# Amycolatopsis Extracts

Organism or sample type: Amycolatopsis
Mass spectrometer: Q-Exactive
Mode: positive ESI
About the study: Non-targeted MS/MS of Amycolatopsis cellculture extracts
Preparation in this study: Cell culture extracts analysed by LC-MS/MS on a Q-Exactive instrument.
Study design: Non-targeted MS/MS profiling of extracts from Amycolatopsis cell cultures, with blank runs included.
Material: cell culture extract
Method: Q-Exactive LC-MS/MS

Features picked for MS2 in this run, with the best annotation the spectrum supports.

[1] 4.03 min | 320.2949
91.0543: 335 = C7H7+
210.2219: 11
212.2374: 54 = C14H30N+
228.2324: 199 = C14H30NO+ (C7H8 lost)
320.2947: 999 = C21H38NO+ (precursor)
Assignment: Composition C21H38NO+; not identified further. Likely class: Benzene and substituted derivatives.
Candidates for C21H38NO [M]+, with the chance of each: benzyl-(2-hydroxydodecyl)-dimethylazanium, CCCCCCCCCCC(O)C[N+](C)(C)Cc1ccccc1 (18%) | benzyl-(12-hydroxydodecyl)-dimethylazanium, C[N+](C)(CCCCCCCCCCCCO)Cc1ccccc1 (12%) | benzyl-(11-hydroxydodecyl)-dimethylazanium, CC(O)CCCCCCCCCC[N+](C)(C)Cc1ccccc1 (5%) | not listed (65%)

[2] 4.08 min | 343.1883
83.0857: 470 = C6H11+
89.0599: 110 = C4H9O2+
98.9843: 853 = H4O4P+
101.0962: 558 = C6H13O+
124.9999: 276 = C2H6O4P+
143.0105: 833 = C2H8O5P+
169.0262: 68 = C4H10O5P+
187.0368: 101 = C4H12O6P+
199.0731: 299 = C6H16O5P+
243.0993: 999 = C8H20O6P+
299.1620: 47 = C12H28O6P+ (C2H4O lost)
343.1882: 188 = C14H32O7P+ (precursor)
Assignment: Ion C14H32O7P+, likely [M+H]+ of C14H31O7P; structure open. Likely class: Organic phosphoric acids and derivatives.
Candidates for C14H31O7P [M+H]+, with the chance of each: bis(2-butoxyethyl) 2-hydroxyethyl phosphate, CCCCOCCOP(=O)(OCCO)OCCOCCCC (59%) | CCCCOCCOCCOP(=O)(O)OCCOCCCC (in silico) (5%) | not listed (36%)

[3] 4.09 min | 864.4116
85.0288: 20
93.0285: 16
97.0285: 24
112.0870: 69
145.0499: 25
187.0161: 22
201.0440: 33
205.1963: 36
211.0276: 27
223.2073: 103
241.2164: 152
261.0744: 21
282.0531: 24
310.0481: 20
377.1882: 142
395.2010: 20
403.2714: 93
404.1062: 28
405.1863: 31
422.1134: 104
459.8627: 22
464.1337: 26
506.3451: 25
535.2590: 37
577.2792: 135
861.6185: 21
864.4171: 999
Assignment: No confident match or formula.

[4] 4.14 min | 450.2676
81.0701: 113 = C6H9+
84.0446: 141 = C4H6NO+
88.0395: 102 = C3H6NO2+
93.0700: 98 = C7H9+
95.0856: 165 = C7H11+
105.0699: 100 = C8H9+
107.0856: 165 = C8H11+
109.1013: 180 = C8H13+
119.0856: 161 = C9H11+
121.1012: 148 = C9H13+
122.0271: 138 = C3H8NO2S+
123.1169: 103 = C9H15+
130.0500: 999 = C5H8NO3+
133.1012: 153 = C10H13+
135.1169: 140 = C10H15+
145.1014: 106 = C11H13+
147.1169: 191 = C11H15+
149.1327: 177 = C11H17+
159.1170: 138 = C12H15+
161.1327: 172 = C12H17+
163.1480: 69 = C12H19+
164.0377: 99 = C5H10NO3S+
173.1327: 146 = C13H17+
175.1484: 130 = C13H19+
179.1431: 62 = C12H19O+
187.1482: 159 = C14H19+
189.1638: 118 = C14H21+
199.1481: 120 = C15H19+
201.1636: 83 = C15H21+
207.1745: 183 = C14H23O+
213.1640: 124 = C16H21+
229.1952: 64 = C17H25+
257.2264: 352 = C19H29+
269.2263: 490 = C20H29+
287.2366: 396 = C20H31O+
450.2680: 95 = C25H40NO4S+ (precursor)
Assignment: Composition C25H40NO4S+; not identified further.

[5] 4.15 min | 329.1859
98.0601: 39
109.1014: 70 = C8H13+
125.0960: 34
130.0652: 37
169.0761: 214 = C11H9N2+
170.0839: 78
171.0919: 48 = C11H11N2+
175.0868: 49 = C10H11N2O+
183.0918: 40 = C12H11N2+
194.0968: 32
195.0905: 44
197.1074: 51 = C13H13N2+
208.1126: 40
211.1225: 35
213.0665: 37
219.0768: 57 = C11H11N2O3+
223.1231: 60 = C15H15N2+
225.1385: 34
238.1595: 42 = C17H20N+ (C2H5NO3 lost)
250.1591: 169 = C18H20N+ (CH5NO3 lost)
265.1707: 32
267.1854: 999 = C18H23N2+ (CH2O3 lost)
293.1645: 183 = C19H21N2O+ (2 H2O lost)
294.1482: 50 = C19H20NO2+ (H2O + NH3 lost)
311.1748: 592 = C19H23N2O2+ (H2O lost)
329.1850: 563 = C19H25N2O3+ (precursor)
Assignment: Ion C19H25N2O3+, likely [M+H]+ of C19H24N2O3; structure open.
